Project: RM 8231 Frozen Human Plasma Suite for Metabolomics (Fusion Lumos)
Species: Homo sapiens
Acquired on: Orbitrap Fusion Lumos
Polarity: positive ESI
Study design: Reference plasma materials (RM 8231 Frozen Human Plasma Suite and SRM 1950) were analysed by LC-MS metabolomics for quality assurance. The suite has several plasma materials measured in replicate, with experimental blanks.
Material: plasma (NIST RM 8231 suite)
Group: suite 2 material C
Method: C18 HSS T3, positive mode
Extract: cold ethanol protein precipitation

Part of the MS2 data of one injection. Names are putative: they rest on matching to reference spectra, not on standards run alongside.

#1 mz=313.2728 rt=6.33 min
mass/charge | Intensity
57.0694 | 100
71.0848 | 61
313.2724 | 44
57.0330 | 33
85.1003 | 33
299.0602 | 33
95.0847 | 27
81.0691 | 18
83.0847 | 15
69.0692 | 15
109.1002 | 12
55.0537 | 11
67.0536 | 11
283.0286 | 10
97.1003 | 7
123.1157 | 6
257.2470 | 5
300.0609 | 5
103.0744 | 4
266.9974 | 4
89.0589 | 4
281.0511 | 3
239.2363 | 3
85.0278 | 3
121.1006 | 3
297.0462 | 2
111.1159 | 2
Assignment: [M+H-H2O]+ of MG 16:0, C19H38O4. (p = 0.91).
Annotated peaks: 55.0537: C4H7+; 57.0330: C3H5O+; 57.0694: C4H9+; 67.0536: C5H7+; 69.0692: C5H9+; 71.0848: C5H11+; 81.0691: C6H9+; 83.0847: C6H11+; 85.1003: C6H13+; 95.0847: C7H11+; 97.1003: C7H13+; 109.1002: C8H13+; 123.1157: C9H15+; 313.2724: C19H37O3+ precursor

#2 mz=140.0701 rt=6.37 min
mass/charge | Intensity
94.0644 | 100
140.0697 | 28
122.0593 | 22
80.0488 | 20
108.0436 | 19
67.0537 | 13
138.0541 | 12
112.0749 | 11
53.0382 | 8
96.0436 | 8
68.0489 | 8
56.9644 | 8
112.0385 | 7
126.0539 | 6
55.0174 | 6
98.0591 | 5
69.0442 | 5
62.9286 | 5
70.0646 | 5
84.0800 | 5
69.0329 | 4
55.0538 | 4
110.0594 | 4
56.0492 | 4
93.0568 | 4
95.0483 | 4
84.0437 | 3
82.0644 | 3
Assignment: The ion is C7H10NO2+. (p = 1.00).
Annotated peaks: 53.0382: C4H5+; 55.0174: C3H3O+; 67.0537: C5H7+; 68.0489: C4H6N+; 69.0329: C4H5O+; 70.0646: C4H8N+; 80.0488: C5H6N+; 84.0800: C5H10N+; 94.0644: C6H8N+; 96.0436: C5H6NO+; 98.0591: C5H8NO+; 108.0436: C6H6NO+; 112.0385: C5H6NO2+; 112.0749: C6H10NO+; 122.0593: C7H8NO+; 126.0539: C6H8NO2+; 140.0697: C7H10NO2+ precursor

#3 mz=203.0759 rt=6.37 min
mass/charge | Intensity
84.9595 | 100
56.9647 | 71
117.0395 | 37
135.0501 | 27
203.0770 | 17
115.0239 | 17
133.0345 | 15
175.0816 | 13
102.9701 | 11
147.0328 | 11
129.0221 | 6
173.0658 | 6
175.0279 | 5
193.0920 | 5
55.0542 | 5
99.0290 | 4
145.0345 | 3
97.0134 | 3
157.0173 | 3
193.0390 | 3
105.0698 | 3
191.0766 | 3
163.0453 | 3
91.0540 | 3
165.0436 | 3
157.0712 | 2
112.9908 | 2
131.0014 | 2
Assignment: Unassigned.

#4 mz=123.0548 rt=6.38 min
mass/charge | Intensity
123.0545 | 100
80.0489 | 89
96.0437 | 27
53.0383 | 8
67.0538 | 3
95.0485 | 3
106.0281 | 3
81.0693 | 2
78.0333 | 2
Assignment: Level 2: Nicotinamide | C6H6N2O | [M+H]+ | NC(=O)c1cccnc1. Class: Organoheterocyclic compounds / Pyridines and derivatives.
Annotated peaks: 53.0383: C4H5+; 78.0333: C5H4N+; 80.0489: C5H6N+; 96.0437: C5H6NO+; 106.0281: C6H4NO+; 123.0545: C6H7N2O+ precursor

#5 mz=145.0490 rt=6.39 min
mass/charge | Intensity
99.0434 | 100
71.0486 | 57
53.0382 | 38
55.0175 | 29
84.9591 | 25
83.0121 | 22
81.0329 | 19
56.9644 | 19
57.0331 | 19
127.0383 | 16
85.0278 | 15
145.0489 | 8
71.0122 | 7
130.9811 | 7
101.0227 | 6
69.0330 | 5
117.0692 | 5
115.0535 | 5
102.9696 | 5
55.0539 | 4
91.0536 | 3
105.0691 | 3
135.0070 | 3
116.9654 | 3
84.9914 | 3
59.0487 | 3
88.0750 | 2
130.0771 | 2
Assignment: The ion is C6H9O4+. (p = 1.00).
Annotated peaks: 53.0382: C4H5+; 55.0175: C3H3O+; 57.0331: C3H5O+; 69.0330: C4H5O+; 71.0122: C3H3O2+; 71.0486: C4H7O+; 81.0329: C5H5O+; 83.0121: C4H3O2+; 85.0278: C4H5O2+; 99.0434: C5H7O2+; 101.0227: C4H5O3+; 127.0383: C6H7O3+; 145.0489: C6H9O4+ precursor

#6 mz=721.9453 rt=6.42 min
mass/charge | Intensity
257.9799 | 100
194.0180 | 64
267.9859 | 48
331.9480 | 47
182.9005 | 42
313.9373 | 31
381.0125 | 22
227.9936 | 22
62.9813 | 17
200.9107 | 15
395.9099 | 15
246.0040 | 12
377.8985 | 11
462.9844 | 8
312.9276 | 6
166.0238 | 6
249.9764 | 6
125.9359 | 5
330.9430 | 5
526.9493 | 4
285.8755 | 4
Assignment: Unknown.

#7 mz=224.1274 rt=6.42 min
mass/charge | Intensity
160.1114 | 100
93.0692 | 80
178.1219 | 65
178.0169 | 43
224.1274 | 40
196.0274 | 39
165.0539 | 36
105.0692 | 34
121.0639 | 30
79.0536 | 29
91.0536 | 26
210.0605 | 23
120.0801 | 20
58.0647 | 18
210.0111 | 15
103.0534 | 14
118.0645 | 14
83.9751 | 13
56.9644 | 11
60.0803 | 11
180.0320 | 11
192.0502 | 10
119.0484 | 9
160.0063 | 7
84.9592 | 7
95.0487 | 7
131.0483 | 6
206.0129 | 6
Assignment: The ion is C12H18NO3+. (p = 0.99).
Annotated peaks: 58.0647: C3H8N+; 60.0803: C3H10N+; 79.0536: C6H7+; 91.0536: C7H7+; 93.0692: C7H9+; 95.0487: C6H7O+; 103.0534: C8H7+; 105.0692: C8H9+; 118.0645: C8H8N+; 119.0484: C8H7O+; 120.0801: C8H10N+; 121.0639: C8H9O+; 131.0483: C9H7O+; 160.1114: C11H14N+; 165.0539: C9H9O3+; 178.1219: C11H16NO+; 224.1274: C12H18NO3+ precursor

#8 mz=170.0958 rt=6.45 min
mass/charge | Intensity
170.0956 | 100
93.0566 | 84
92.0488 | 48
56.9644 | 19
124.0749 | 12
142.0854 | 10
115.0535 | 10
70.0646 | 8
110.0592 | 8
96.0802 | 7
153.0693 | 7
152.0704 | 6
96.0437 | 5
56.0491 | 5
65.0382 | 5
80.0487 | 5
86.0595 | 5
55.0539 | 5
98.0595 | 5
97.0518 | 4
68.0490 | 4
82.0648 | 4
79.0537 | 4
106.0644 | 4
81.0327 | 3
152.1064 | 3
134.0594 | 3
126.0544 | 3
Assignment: The ion is C12H12N+. Likely class: Benzene and substituted derivatives. (p = 1.00).
Annotated peaks: 55.0539: C4H7+; 56.0491: C3H6N+; 65.0382: C5H5+; 68.0490: C4H6N+; 70.0646: C4H8N+; 79.0537: C6H7+; 80.0487: C5H6N+; 82.0648: C5H8N+; 92.0488: C6H6N+; 93.0566: C6H7N+•; 106.0644: C7H8N+; 115.0535: C9H7+; 153.0693: C12H9+; 170.0956: C12H12N+ precursor

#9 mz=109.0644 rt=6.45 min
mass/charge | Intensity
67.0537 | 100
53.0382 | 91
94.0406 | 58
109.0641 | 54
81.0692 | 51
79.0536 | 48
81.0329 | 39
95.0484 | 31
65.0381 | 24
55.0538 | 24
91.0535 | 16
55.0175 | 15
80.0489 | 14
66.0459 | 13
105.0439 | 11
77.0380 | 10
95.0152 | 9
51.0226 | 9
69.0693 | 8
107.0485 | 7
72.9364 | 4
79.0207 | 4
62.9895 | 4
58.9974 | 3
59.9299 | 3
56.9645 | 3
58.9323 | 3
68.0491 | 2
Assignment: The ion is C7H9O+. (p = 1.00).
Annotated peaks: 51.0226: C4H3+; 53.0382: C4H5+; 55.0175: C3H3O+; 55.0538: C4H7+; 65.0381: C5H5+; 67.0537: C5H7+; 77.0380: C6H5+; 79.0536: C6H7+; 81.0329: C5H5O+; 81.0692: C6H9+; 91.0535: C7H7+; 94.0406: C6H6O+•; 95.0484: C6H7O+; 109.0641: C7H9O+ precursor

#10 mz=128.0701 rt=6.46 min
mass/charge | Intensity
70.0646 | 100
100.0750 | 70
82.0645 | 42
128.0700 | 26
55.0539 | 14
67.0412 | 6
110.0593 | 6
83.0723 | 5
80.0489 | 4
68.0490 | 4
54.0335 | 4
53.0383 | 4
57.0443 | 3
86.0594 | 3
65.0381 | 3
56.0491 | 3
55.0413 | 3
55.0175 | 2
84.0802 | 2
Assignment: The ion is C6H10NO2+. (p = 0.99).
Annotated peaks: 55.0539: C4H7+; 70.0646: C4H8N+; 80.0489: C5H6N+; 82.0645: C5H8N+; 100.0750: C5H10NO+; 110.0593: C6H8NO+; 128.0700: C6H10NO2+ precursor

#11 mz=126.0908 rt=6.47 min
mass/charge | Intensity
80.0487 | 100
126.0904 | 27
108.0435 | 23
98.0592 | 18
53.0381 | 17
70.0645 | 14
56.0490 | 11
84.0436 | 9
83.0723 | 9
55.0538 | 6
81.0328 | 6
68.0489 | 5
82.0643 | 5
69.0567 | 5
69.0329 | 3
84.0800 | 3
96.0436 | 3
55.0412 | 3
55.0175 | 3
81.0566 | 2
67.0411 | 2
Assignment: The ion is C7H12NO+. (p = 0.99).
Annotated peaks: 53.0381: C4H5+; 55.0538: C4H7+; 56.0490: C3H6N+; 68.0489: C4H6N+; 70.0645: C4H8N+; 80.0487: C5H6N+; 81.0328: C5H5O+; 82.0643: C5H8N+; 84.0436: C4H6NO+; 98.0592: C5H8NO+; 126.0904: C7H12NO+ precursor

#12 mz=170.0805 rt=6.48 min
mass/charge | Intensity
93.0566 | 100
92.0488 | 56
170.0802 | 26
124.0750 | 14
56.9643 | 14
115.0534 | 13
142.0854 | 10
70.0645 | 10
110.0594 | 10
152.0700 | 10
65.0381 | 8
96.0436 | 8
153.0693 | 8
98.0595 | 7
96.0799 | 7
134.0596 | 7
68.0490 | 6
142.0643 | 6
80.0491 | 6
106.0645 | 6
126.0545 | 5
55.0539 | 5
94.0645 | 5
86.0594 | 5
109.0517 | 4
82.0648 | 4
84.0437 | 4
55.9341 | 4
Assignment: Ion C8H12NO3+, likely [M+H]+ of C8H11NO3; structure open. (p = 0.71).
Chance of each structure for C8H11NO3 [M+H]+: pyridoxine, Cc1ncc(CO)c(CO)c1O 0.12; 2-hydroxy-1-[1-(2-hydroxyethyl)pyrrol-2-yl]ethanone, O=C(CO)c1cccn1CCO 0.06; 7-(hydroxymethyl)-2,3-dihydro-1H-pyrrolizine-1,2-diol, OCc1ccn2c1C(O)C(O)C2 0.04; none of these 0.78
Annotated peaks: 55.0539: C4H7+; 65.0381: C5H5+; 68.0490: C4H6N+; 70.0645: C4H8N+; 80.0491: C5H6N+; 82.0648: C5H8N+; 84.0437: C4H6NO+; 86.0594: C4H8NO+; 92.0488: C6H6N+; 93.0566: C6H7N+•; 94.0645: C6H8N+; 96.0436: C5H6NO+; 96.0799: C6H10N+; 98.0595: C5H8NO+; 106.0645: C7H8N+; 110.0594: C6H8NO+; 124.0750: C7H10NO+; 126.0545: C6H8NO2+; 134.0596: C8H8NO+; 142.0854: C7H12NO2+; 152.0700: C8H10NO2+; 170.0802: C8H12NO3+ precursor

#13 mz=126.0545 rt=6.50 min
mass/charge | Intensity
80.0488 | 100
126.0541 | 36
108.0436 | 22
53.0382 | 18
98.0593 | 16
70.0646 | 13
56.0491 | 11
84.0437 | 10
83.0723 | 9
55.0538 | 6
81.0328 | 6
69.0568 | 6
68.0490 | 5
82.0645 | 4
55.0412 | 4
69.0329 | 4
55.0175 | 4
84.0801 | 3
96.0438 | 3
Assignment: The ion is C6H8NO2+. (p = 1.00).
Annotated peaks: 53.0382: C4H5+; 55.0538: C4H7+; 56.0491: C3H6N+; 68.0490: C4H6N+; 70.0646: C4H8N+; 80.0488: C5H6N+; 81.0328: C5H5O+; 82.0645: C5H8N+; 84.0437: C4H6NO+; 98.0593: C5H8NO+; 108.0436: C6H6NO+; 126.0541: C6H8NO2+ precursor

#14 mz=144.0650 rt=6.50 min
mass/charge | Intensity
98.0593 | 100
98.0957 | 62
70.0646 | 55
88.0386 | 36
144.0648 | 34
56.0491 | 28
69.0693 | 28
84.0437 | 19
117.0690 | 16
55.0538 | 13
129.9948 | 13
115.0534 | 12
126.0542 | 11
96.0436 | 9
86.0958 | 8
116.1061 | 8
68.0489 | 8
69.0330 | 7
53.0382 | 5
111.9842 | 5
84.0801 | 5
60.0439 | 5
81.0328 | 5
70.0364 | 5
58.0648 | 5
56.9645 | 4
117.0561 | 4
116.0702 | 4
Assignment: The ion is C6H10NO3+. (p = 0.95).
Annotated peaks: 53.0382: C4H5+; 55.0538: C4H7+; 56.0491: C3H6N+; 58.0648: C3H8N+; 60.0439: C2H6NO+; 68.0489: C4H6N+; 69.0330: C4H5O+; 69.0693: C5H9+; 70.0646: C4H8N+; 81.0328: C5H5O+; 84.0437: C4H6NO+; 88.0386: C3H6NO2+; 96.0436: C5H6NO+; 98.0593: C5H8NO+; 116.0702: C5H10NO2+; 126.0542: C6H8NO2+; 144.0648: C6H10NO3+ precursor

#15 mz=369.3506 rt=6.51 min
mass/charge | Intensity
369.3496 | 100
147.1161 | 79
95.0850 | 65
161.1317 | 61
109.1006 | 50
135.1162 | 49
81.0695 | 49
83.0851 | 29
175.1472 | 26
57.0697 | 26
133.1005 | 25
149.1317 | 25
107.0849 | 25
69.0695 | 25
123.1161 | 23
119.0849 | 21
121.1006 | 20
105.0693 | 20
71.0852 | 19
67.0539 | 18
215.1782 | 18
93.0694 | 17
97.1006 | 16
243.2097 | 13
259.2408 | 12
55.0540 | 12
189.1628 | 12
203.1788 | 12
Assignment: The ion is C27H45+. Likely class: Steroids and steroid derivatives. (p = 1.00).
Annotated peaks: 55.0540: C4H7+; 57.0697: C4H9+; 67.0539: C5H7+; 69.0695: C5H9+; 71.0852: C5H11+; 81.0695: C6H9+; 83.0851: C6H11+; 93.0694: C7H9+; 95.0850: C7H11+; 97.1006: C7H13+; 105.0693: C8H9+; 107.0849: C8H11+; 109.1006: C8H13+; 119.0849: C9H11+; 121.1006: C9H13+; 123.1161: C9H15+; 133.1005: C10H13+; 135.1162: C10H15+; 147.1161: C11H15+; 149.1317: C11H17+; 161.1317: C12H17+; 175.1472: C13H19+; 189.1628: C14H21+; 203.1788: C15H23+; 215.1782: C16H23+; 243.2097: C18H27+; 259.2408: C19H31+; 369.3496: C27H45+ precursor

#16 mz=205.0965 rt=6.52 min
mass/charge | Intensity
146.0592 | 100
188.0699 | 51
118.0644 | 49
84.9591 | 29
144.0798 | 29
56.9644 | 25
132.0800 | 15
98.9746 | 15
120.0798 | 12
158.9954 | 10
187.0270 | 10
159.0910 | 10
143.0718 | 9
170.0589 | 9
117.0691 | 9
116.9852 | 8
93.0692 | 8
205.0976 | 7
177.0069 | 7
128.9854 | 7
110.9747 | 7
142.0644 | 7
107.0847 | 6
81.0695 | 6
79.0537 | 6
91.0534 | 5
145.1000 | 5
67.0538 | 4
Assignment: Level 3: C11H12N2O2 | [M+H]+ | Tryptophan or isomer | NC(Cc1c[nH]c2ccccc12)C(=O)O. (Indoles and derivatives).
Annotated peaks: 91.0534: C7H7+; 117.0691: C9H9+; 118.0644: C8H8N+; 132.0800: C9H10N+; 142.0644: C10H8N+; 144.0798: C10H10N+; 146.0592: C9H8NO+; 159.0910: C10H11N2+; 170.0589: C11H8NO+; 188.0699: C11H10NO2+; 205.0976: C11H13N2O2+ precursor

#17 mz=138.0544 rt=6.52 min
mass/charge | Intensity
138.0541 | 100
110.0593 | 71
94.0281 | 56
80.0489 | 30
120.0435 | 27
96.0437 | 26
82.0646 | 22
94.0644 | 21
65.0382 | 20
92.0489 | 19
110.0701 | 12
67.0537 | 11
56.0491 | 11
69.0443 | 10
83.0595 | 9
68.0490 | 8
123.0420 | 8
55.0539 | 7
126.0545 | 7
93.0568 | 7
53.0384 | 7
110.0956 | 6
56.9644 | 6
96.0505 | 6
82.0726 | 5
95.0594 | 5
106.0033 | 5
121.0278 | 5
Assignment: The ion is C7H8NO2+. (p = 0.99).
Annotated peaks: 53.0384: C4H5+; 55.0539: C4H7+; 56.0491: C3H6N+; 65.0382: C5H5+; 67.0537: C5H7+; 68.0490: C4H6N+; 80.0489: C5H6N+; 82.0646: C5H8N+; 92.0489: C6H6N+; 94.0281: C5H4NO+; 94.0644: C6H8N+; 96.0437: C5H6NO+; 110.0593: C6H8NO+; 120.0435: C7H6NO+; 121.0278: C7H5O2+; 138.0541: C7H8NO2+ precursor

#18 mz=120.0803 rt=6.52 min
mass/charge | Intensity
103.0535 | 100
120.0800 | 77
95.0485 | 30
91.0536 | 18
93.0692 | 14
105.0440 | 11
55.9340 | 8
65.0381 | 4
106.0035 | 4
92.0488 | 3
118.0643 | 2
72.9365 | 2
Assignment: The ion is C8H10N+. Possibly formed in the source. (p = 1.00).
Annotated peaks: 91.0536: C7H7+; 93.0692: C7H9+; 103.0535: C8H7+; 120.0800: C8H10N+ precursor

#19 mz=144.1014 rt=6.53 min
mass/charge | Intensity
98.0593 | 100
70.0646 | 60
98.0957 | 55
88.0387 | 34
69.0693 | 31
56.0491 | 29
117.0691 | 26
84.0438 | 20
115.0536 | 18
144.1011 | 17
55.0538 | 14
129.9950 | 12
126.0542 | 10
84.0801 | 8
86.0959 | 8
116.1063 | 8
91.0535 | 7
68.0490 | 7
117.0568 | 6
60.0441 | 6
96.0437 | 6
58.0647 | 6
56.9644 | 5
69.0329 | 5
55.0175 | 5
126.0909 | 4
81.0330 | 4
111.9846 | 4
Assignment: The ion is C7H14NO2+. (p = 0.99).
Annotated peaks: 55.0175: C3H3O+; 55.0538: C4H7+; 56.0491: C3H6N+; 58.0647: C3H8N+; 60.0441: C2H6NO+; 68.0490: C4H6N+; 69.0329: C4H5O+; 69.0693: C5H9+; 70.0646: C4H8N+; 81.0330: C5H5O+; 84.0438: C4H6NO+; 84.0801: C5H10N+; 86.0959: C5H12N+; 88.0387: C3H6NO2+; 91.0535: C7H7+; 96.0437: C5H6NO+; 98.0593: C5H8NO+; 98.0957: C6H12N+; 116.1063: C6H14NO+; 126.0909: C7H12NO+; 144.1011: C7H14NO2+ precursor

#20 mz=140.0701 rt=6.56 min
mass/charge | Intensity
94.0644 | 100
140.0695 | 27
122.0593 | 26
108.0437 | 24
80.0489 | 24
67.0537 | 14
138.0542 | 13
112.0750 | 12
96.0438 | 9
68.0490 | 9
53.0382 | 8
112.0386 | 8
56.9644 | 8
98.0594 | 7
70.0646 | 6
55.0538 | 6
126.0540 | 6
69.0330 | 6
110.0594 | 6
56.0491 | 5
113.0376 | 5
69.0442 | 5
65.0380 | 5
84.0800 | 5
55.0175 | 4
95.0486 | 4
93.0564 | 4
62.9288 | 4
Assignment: The ion is C7H10NO2+. (p = 1.00).
Chance of each structure: deferiprone, Cc1c(O)c(=O)ccn1C as [M+H]+ 0.07; 5-(hydroxymethyl)-1-methylpyrrole-2-carbaldehyde, Cn1c(C=O)ccc1CO as [M+H]+ 0.06; 1,4-dimethylpyridin-1-ium-2,3-diol, Cc1cc[n+](C)c(O)c1O as [M+H]+ 0.03; none of these 0.84
Annotated peaks: 53.0382: C4H5+; 55.0175: C3H3O+; 55.0538: C4H7+; 56.0491: C3H6N+; 65.0380: C5H5+; 67.0537: C5H7+; 68.0490: C4H6N+; 69.0330: C4H5O+; 70.0646: C4H8N+; 80.0489: C5H6N+; 84.0800: C5H10N+; 94.0644: C6H8N+; 95.0486: C6H7O+; 96.0438: C5H6NO+; 98.0594: C5H8NO+; 108.0437: C6H6NO+; 110.0594: C6H8NO+; 112.0386: C5H6NO2+; 112.0750: C6H10NO+; 122.0593: C7H8NO+; 126.0540: C6H8NO2+; 140.0695: C7H10NO2+ precursor
